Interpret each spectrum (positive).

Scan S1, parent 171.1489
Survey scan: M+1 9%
(171.150,100%)(C9H19N2O+ (precursor)) (89.072,43%)(C3H9N2O+) (72.045,18%)(C3H6NO+) (111.969,9%) (139.963,5%) (83.086,5%)(C6H11+) (70.943,4%) (69.071,3%)(C5H9+) (157.974,2%) (111.081,2%)(C7H11O+) (88.953,2%) (135.118,2%) (95.974,1%) (129.979,1%) (93.058,1%) (92.050,1%) (125.097,1%) (97.065,1%).
Call: Likely formula C9H18N2O ([M+H]+, ion C9H19N2O+). It comes off at 13.5 min. Collision energy 30.
Structure candidates for C9H18N2O [M+H]+, most likely first: 34% 3-Cyclohexyl-1,1-dimethylurea, CN(C)C(=O)NC1CCCCC1 | 66% something else

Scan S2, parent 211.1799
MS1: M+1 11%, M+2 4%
(211.180,100%)(C12H23N2O+ (precursor)) (95.086,19%)(C7H11+) (168.175,18%)(C11H22N+) (151.149,15%)(C11H19+) (109.101,11%)(C8H13+) (73.040,9%)(C2H5N2O+) (98.097,7%)(C6H12N+) (141.103,7%)(C7H13N2O+) (113.072,6%)(C5H9N2O+) (57.071,5%)(C4H9+) (70.066,3%)(C4H8N+) (81.071,3%)(C6H9+) (97.102,2%)(C7H13+) (123.117,2%)(C9H15+) (101.071,2%)(C4H9N2O+) (83.086,1%)(C6H11+) (69.071,1%)(C5H9+) (127.087,1%)(C6H11N2O+).
Call: Composition C12H23N2O+; not identified further. It comes off at 13.7 min. Collision energy 30.

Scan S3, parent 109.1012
(109.101,100%)(C8H13+ (precursor)) (67.055,91%)(C5H7+) (81.071,40%)(C6H9+) (79.055,19%)(C6H7+) (70.914,15%).
Call: Composition C8H13+; not identified further. It comes off at 13.7 min. Collision energy 30.

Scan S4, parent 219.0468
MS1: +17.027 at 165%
(141.001,100%)(C6H5O2S+) (219.049,74%)(C12H11O2S+ (precursor)) (53.040,28%)(C4H5+) (95.049,14%)(C6H7O+) (105.045,14%) (137.107,9%) (57.071,6%) (59.050,4%) (58.066,4%) (77.039,3%) (135.080,3%) (173.107,3%) (203.142,3%) (149.096,3%) (175.112,3%) (69.071,2%) (176.143,2%) (131.085,2%).
Call: [M+H]+ of C12H10O2S: Diphenylsulfone, O=S(=O)(c1ccccc1)c1ccccc1. Class: Benzene and substituted derivatives. It comes off at 14.2 min. Collision energy 30.
Structure candidates for C12H10O2S [M+H]+, most likely first: 91% Diphenylsulfone, O=S(=O)(c1ccccc1)c1ccccc1 | 9% something else

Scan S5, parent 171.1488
(171.149,100%)(C9H19N2O+ (precursor)) (89.072,43%)(C3H9N2O+) (72.045,18%)(C3H6NO+) (111.969,7%) (139.963,5%) (83.086,4%)(C6H11+) (70.943,4%) (157.974,2%) (93.058,2%) (69.071,2%) (92.050,2%) (88.953,1%) (110.957,1%) (157.018,1%) (129.979,1%) (111.081,1%) (125.097,1%) (128.972,1%).
Call: Likely formula C9H18N2O ([M+H]+, ion C9H19N2O+). It comes off at 14.2 min. Collision energy 30.
Structure candidates for C9H18N2O [M+H]+, most likely first: 34% 3-Cyclohexyl-1,1-dimethylurea, CN(C)C(=O)NC1CCCCC1 | 66% something else

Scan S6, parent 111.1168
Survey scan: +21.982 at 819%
(69.071,100%)(C5H9+) (55.055,40%)(C4H7+) (83.086,23%)(C6H11+) (80.050,10%).
Call: Composition C8H15+; not identified further. It comes off at 14.1 min. Collision energy 30.

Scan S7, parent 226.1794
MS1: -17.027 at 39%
(226.180,100%)(C13H24NO2+ (precursor)) (180.175,89%)(C12H22N+) (163.149,49%)(C12H19+) (81.071,40%)(C6H9+) (95.086,38%)(C7H11+) (83.086,36%)(C6H11+) (107.086,26%)(C8H11+) (121.101,26%)(C9H13+) (109.101,25%)(C8H13+) (193.931,24%) (73.040,22%) (57.071,20%)(C4H9+) (97.102,20%)(C7H13+) (198.185,20%) (181.158,20%)(C12H21O+) (211.942,17%) (69.071,16%)(C5H9+) (111.081,14%)(C7H11O+).
Call: Composition C13H24NO2+; not identified further. It comes off at 13.5 min. Collision energy 30.

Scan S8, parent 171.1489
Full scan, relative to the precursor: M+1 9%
(171.149,100%)(C9H19N2O+ (precursor)) (89.072,43%)(C3H9N2O+) (72.045,18%)(C3H6NO+) (111.969,9%) (139.963,5%) (70.943,5%) (83.086,4%)(C6H11+) (69.071,2%)(C5H9+) (129.979,2%) (157.018,2%) (92.050,2%) (157.974,2%) (93.058,1%) (111.081,1%) (125.097,1%) (95.974,1%) (55.055,1%) (97.065,1%).
Call: Likely formula C9H18N2O ([M+H]+, ion C9H19N2O+). It comes off at 14.3 min. Collision energy 30.
Structure candidates for C9H18N2O [M+H]+, most likely first: 34% 3-Cyclohexyl-1,1-dimethylurea, CN(C)C(=O)NC1CCCCC1 | 66% something else

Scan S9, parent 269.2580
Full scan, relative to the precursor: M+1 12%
(73.040,100%)(C2H5N2O+) (269.259,36%)(C16H33N2O+ (precursor)) (83.086,25%)(C6H11+) (57.071,24%)(C4H9+) (97.102,21%)(C7H13+) (69.071,17%)(C5H9+) (95.086,16%)(C7H11+) (213.067,14%) (61.041,12%) (71.086,11%)(C5H11+) (109.101,11%)(C8H13+) (81.071,11%)(C6H9+) (111.118,10%)(C8H15+) (133.101,8%)(C10H13+) (121.101,8%)(C9H13+) (159.118,8%) (135.116,7%) (85.102,7%)(C6H13+).
Call: Likely formula C16H32N2O ([M+H]+, ion C16H33N2O+). It comes off at 14.0 min. Collision energy 30.

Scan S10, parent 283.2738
(73.040,100%)(C2H5N2O+) (95.086,67%)(C7H11+) (83.086,55%)(C6H11+) (109.101,44%)(C8H13+) (69.071,42%)(C5H9+) (81.071,41%)(C6H9+) (57.071,37%)(C4H9+) (71.086,33%)(C5H11+) (149.095,31%) (97.102,30%)(C7H13+) (107.086,28%)(C8H11+) (121.101,26%)(C9H13+) (85.102,25%)(C6H13+) (111.118,22%)(C8H15+) (135.118,22%)(C10H15+) (89.061,21%) (93.070,16%)(C7H9+) (163.149,16%).
Call: Likely formula C17H34N2O ([M+H]+, ion C17H35N2O+). It comes off at 14.2 min. Collision energy 30.
Structure candidates for C17H34N2O [M+H]+, most likely first: 46% [(Z)-hexadec-7-enyl]urea, CCCCCCCCC=CCCCCCCNC(N)=O | 54% something else

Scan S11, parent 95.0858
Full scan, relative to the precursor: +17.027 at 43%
(95.086,100%)(C7H11+ (precursor)) (67.055,59%)(C5H7+) (93.071,17%) (55.055,16%)(C4H7+).
Call: Composition C7H11+; not identified further. It comes off at 13.8 min. Collision energy 30.

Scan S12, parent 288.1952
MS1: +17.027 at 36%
(119.086,100%)(C9H11+) (106.086,68%) (175.015,47%) (57.071,35%)(C4H9+) (226.895,29%) (135.080,28%)(C9H11O+) (88.076,27%) (208.883,27%) (264.871,23%) (71.086,21%)(C5H11+) (254.888,21%) (236.879,21%) (107.049,19%)(C7H7O+) (69.071,17%)(C5H9+) (111.117,13%)(C8H15+) (116.071,13%) (95.086,13%)(C7H11+) (120.090,8%).
Call: Composition C18H26NO2+; not identified further. It comes off at 14.2 min. Collision energy 30.

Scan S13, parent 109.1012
(67.055,100%)(C5H7+) (109.101,86%)(C8H13+ (precursor)) (81.071,53%)(C6H9+) (79.055,18%)(C6H7+) (82.053,8%).
Call: Composition C8H13+; not identified further. It comes off at 13.9 min. Collision energy 30.

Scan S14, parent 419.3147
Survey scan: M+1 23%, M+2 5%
(71.086,100%)(C5H11+) (149.023,78%)(C8H5O3+) (85.102,54%)(C6H13+) (57.071,46%)(C4H9+) (83.050,4%)(C5H7O+) (72.090,3%) (167.035,3%) (150.027,3%) (158.119,2%).
Call: Formula only (level 4): ion C26H43O4+; adduct uncertain. It comes off at 13.7 min. Collision energy 30.

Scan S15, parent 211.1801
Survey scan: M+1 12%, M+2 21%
(211.180,100%)(C12H23N2O+ (precursor)) (95.086,57%)(C7H11+) (151.149,33%)(C11H19+) (168.175,19%)(C11H22N+) (109.101,15%)(C8H13+) (81.071,13%)(C6H9+) (73.040,10%)(C2H5N2O+) (123.117,5%)(C9H15+) (57.071,4%)(C4H9+) (69.070,4%)(C5H9+) (58.066,4%)(C3H8N+) (71.086,4%)(C5H11+) (135.118,4%)(C10H15+) (141.103,4%)(C7H13N2O+) (149.060,3%) (107.086,3%)(C8H11+) (193.160,3%) (165.091,3%).
Call: Likely formula C12H22N2O ([M+H]+, ion C12H23N2O+). It comes off at 14.0 min. Collision energy 30.

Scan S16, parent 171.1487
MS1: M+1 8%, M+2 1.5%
(171.149,100%)(C9H19N2O+ (precursor)) (89.072,43%)(C3H9N2O+) (72.045,18%)(C3H6NO+) (111.969,9%) (139.963,5%) (70.943,5%) (83.086,5%)(C6H11+) (157.974,3%) (69.071,2%) (88.953,2%) (129.979,2%) (95.974,2%) (92.050,2%) (111.081,1%) (55.055,1%) (153.128,1%) (112.966,1%) (93.058,1%).
Call: Likely formula C9H18N2O ([M+H]+, ion C9H19N2O+). It comes off at 13.7 min. Collision energy 30.
Structure candidates for C9H18N2O [M+H]+, most likely first: 34% 3-Cyclohexyl-1,1-dimethylurea, CN(C)C(=O)NC1CCCCC1 | 66% something else

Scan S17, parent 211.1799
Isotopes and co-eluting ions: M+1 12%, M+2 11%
(211.180,100%)(C12H23N2O+ (precursor)) (168.175,32%)(C11H22N+) (151.149,24%)(C11H19+) (73.040,15%)(C2H5N2O+) (95.086,13%)(C7H11+) (109.101,12%)(C8H13+) (127.087,5%)(C6H11N2O+) (81.071,4%)(C6H9+) (83.086,4%)(C6H11+) (135.117,4%)(C10H15+) (57.071,3%)(C4H9+) (175.149,3%) (69.071,3%)(C5H9+) (141.103,3%)(C7H13N2O+) (133.101,3%)(C10H13+) (61.041,2%) (99.044,2%) (58.066,2%)(C3H8N+).
Call: Likely formula C12H22N2O ([M+H]+, ion C12H23N2O+). It comes off at 13.5 min. Collision energy 30.

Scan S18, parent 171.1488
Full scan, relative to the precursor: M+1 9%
(171.149,100%)(C9H19N2O+ (precursor)) (89.072,44%)(C3H9N2O+) (72.045,18%)(C3H6NO+) (111.969,8%) (83.086,5%)(C6H11+) (139.963,5%) (70.943,4%) (57.071,3%)(C4H9+) (157.974,2%) (129.070,2%) (69.071,2%) (92.050,2%) (93.058,2%) (157.018,1%) (88.953,1%) (55.055,1%) (109.101,1%) (129.979,1%).
Call: Likely formula C9H18N2O ([M+H]+, ion C9H19N2O+). It comes off at 14.0 min. Collision energy 30.
Structure candidates for C9H18N2O [M+H]+, most likely first: 34% 3-Cyclohexyl-1,1-dimethylurea, CN(C)C(=O)NC1CCCCC1 | 66% something else

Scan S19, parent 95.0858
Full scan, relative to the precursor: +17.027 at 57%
(95.086,100%)(C7H11+ (precursor)) (67.055,75%)(C5H7+) (93.071,16%) (55.055,11%)(C4H7+) (53.039,9%)(C4H5+) (78.000,7%).
Call: Composition C7H11+; not identified further. It comes off at 14.4 min. Collision energy 30.

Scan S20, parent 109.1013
(109.101,100%)(C8H13+ (precursor)) (67.055,84%)(C5H7+) (81.071,45%)(C6H9+) (95.016,15%) (79.055,13%)(C6H7+) (77.047,10%).
Call: Composition C8H13+; not identified further. It comes off at 14.4 min. Collision energy 30.

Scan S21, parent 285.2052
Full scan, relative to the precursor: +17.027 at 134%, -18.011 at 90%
(249.185,100%)(C16H25O2+) (267.197,96%)(C16H27O3+) (58.066,81%) (140.144,42%) (151.112,37%)(C10H15O+) (99.081,34%)(C6H11O+) (95.086,34%)(C7H11+) (203.181,31%)(C15H23+) (81.071,29%)(C6H9+) (109.101,26%)(C8H13+) (221.192,25%) (57.071,23%)(C4H9+) (71.086,22%)(C5H11+) (235.132,22%) (83.086,21%)(C6H11+) (70.954,21%) (97.102,21%)(C7H13+) (93.071,20%)(C7H9+).
Call: Composition C16H29O4+; not identified further. It comes off at 13.7 min. Collision energy 30.

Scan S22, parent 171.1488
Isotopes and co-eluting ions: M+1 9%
(171.149,100%)(C9H19N2O+ (precursor)) (89.072,41%)(C3H9N2O+) (72.045,18%)(C3H6NO+) (111.969,10%) (83.086,5%)(C6H11+) (139.963,5%) (70.943,4%) (157.974,2%) (69.071,2%)(C5H9+) (129.071,2%) (92.050,2%)(C6H6N+) (88.953,2%) (129.979,2%) (125.097,2%) (55.055,2%) (111.081,1%) (157.018,1%) (95.974,1%).
Call: Likely formula C9H18N2O ([M+H]+, ion C9H19N2O+). It comes off at 13.8 min. Collision energy 30.
Structure candidates for C9H18N2O [M+H]+, most likely first: 34% 3-Cyclohexyl-1,1-dimethylurea, CN(C)C(=O)NC1CCCCC1 | 66% something else

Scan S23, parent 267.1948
(267.197,100%)(C16H27O3+ (precursor)) (95.086,79%)(C7H11+) (136.063,56%) (151.112,56%)(C10H15O+) (249.184,52%) (81.071,50%)(C6H9+) (109.101,46%)(C8H13+) (83.086,36%)(C6H11+) (71.086,34%)(C5H11+) (99.081,31%)(C6H11O+) (97.102,30%)(C7H13+) (57.071,30%)(C4H9+) (239.202,28%)(C15H27O2+) (69.071,28%)(C5H9+) (67.055,27%)(C5H7+) (133.101,25%)(C10H13+) (203.181,23%)(C15H23+) (236.048,23%).
Call: Composition C16H27O3+; not identified further. It comes off at 13.7 min. Collision energy 30.

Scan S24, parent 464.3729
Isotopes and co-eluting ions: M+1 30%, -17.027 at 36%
(149.023,100%)(C8H5O3+) (71.086,96%)(C5H11+) (74.097,68%) (57.071,66%)(C4H9+) (462.817,52%) (279.092,50%) (156.998,46%) (82.032,44%) (114.040,40%).
Call: Composition C28H50NO4+; not identified further. Class: Benzene and substituted derivatives. It comes off at 14.4 min. Collision energy 30.

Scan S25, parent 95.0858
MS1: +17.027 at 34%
(95.086,100%)(C7H11+ (precursor)) (67.055,72%)(C5H7+) (55.055,17%)(C4H7+) (93.071,15%).
Call: Composition C7H11+; not identified further. It comes off at 13.6 min. Collision energy 30.

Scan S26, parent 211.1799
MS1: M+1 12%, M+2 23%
(211.180,100%)(C12H23N2O+ (precursor)) (95.086,41%)(C7H11+) (168.175,32%)(C11H22N+) (151.149,25%)(C11H19+) (109.101,15%)(C8H13+) (81.071,14%)(C6H9+) (73.040,13%)(C2H5N2O+) (105.034,7%)(C7H5O+) (57.071,7%)(C4H9+) (141.102,6%)(C7H13N2O+) (83.086,6%)(C6H11+) (98.097,4%)(C6H12N+) (69.071,4%)(C5H9+) (61.041,4%) (71.086,4%)(C5H11+) (123.117,3%)(C9H15+) (58.066,3%)(C3H8N+) (107.086,3%)(C8H11+).
Call: Composition C12H23N2O+; not identified further. It comes off at 13.8 min. Collision energy 30.

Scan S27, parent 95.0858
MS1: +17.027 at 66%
(95.086,100%)(C7H11+ (precursor)) (67.055,63%)(C5H7+) (55.055,18%)(C4H7+) (53.039,17%)(C4H5+) (93.071,12%) (72.002,11%).
Call: Composition C7H11+; not identified further. It comes off at 14.0 min. Collision energy 30.

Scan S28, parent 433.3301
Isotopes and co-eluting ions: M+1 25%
(71.086,100%)(C5H11+) (149.023,80%)(C8H5O3+) (85.102,71%)(C6H13+) (57.071,46%)(C4H9+) (89.061,7%) (240.789,6%) (97.065,6%)(C6H9O+) (150.026,5%) (331.302,5%)(C23H39O+) (95.086,5%)(C7H11+) (282.929,5%).
Call: Composition C27H45O4+; not identified further. Class: Benzene and substituted derivatives. It comes off at 13.8 min. Collision energy 30.

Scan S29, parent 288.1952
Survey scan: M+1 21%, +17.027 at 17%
(119.085,100%)(C9H11+) (88.076,44%) (135.080,42%)(C9H11O+) (111.118,28%)(C8H15+) (107.050,25%)(C7H7O+) (208.882,23%) (226.895,23%) (69.071,23%)(C5H9+) (264.871,20%) (254.888,20%) (227.200,17%) (236.879,16%) (57.071,14%)(C4H9+) (95.086,13%)(C7H11+) (99.081,13%)(C6H11O+) (106.087,13%) (71.086,12%)(C5H11+) (282.884,10%).
Call: Composition C18H26NO2+; not identified further. It comes off at 14.5 min. Collision energy 30.

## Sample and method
Sample origin: Homo sapiens
Acquired on: Agilent 6545 QTOF
Extract: 80% methanol
Strain: MDA-MB-231
Material: breast cancer cells
Genotype: KDM2B knockdown (shKDM2B)
This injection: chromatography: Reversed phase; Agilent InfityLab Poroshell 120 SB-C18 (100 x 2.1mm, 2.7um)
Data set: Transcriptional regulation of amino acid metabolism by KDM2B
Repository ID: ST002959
